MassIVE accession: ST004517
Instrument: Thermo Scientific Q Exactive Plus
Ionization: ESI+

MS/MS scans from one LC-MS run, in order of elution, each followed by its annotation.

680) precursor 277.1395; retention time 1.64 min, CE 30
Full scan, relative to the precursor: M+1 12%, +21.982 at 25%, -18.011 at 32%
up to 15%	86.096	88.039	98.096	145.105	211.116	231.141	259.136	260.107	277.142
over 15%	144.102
C11H21N2O6+; most likely C11H20N2O6 as [M+H]+. No structure assigned. Class: Carboxylic acids and derivatives.
Annotated peaks: 86.096 C5H12N+ loss of C6H9NO6; 88.039 C3H6NO2+ loss of C8H15NO4; 98.096 C6H12N+ loss of C5H9NO6; 144.102 C7H14NO2+ loss of C4H7NO4; 277.142 C11H21N2O6+ (precursor)

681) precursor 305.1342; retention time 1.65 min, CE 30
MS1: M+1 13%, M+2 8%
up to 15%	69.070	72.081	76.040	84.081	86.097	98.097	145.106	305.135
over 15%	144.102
Best ion formula, uncertain: C12H21N2O7+. Class: Carboxylic acids and derivatives.
Annotated peaks: 69.070 C5H9+; 76.040 C2H6NO2+; 86.097 C5H12N+; 98.097 C6H12N+; 144.102 C7H14NO2+ loss of C5H7NO5; 305.135 C12H21N2O7+ (precursor)

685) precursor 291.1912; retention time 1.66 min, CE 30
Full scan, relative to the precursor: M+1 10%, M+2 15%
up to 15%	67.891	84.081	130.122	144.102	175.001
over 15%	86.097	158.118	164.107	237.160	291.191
Best ion formula, uncertain: C13H27N2O5+.
Annotated peaks: 84.081 C5H10N+; 86.097 C5H12N+; 130.122 C7H16NO+ loss of C6H11NO4; 144.102 C7H14NO2+ loss of C6H13NO3; 158.118 C8H16NO2+ loss of C5H11NO3; 164.107 C10H14NO+ loss of C3H13NO4; 237.160 C13H21N2O2+ loss of 3 H2O; 291.191 C13H27N2O5+ (precursor)
Candidates for C13H26N2O5 [M+H]+, with the chance of each: 13% CCC(=O)NCCCCCNCC(=O)C(O)C(O)CO (in silico); 87% something else

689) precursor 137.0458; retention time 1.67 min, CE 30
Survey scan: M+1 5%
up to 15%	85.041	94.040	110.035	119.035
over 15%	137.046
Composition C5H5N4O+; not identified further. May be an in-source fragment.
Annotated peaks: 94.040 C4H4N3+ loss of HNCO; 110.035 C4H4N3O+ loss of HCN; 119.035 C5H3N4+ loss of H2O; 137.046 C5H5N4O+ (precursor)

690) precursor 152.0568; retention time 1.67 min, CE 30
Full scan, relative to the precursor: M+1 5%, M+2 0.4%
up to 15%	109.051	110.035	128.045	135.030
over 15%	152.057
Composition C5H6N5O+; not identified further. Class: Imidazopyrimidines.
Annotated peaks: 109.051 C4H5N4+ loss of HNCO; 110.035 C4H4N3O+ loss of CH2N2; 135.030 C5H3N4O+ loss of NH3; 152.057 C5H6N5O+ (precursor)
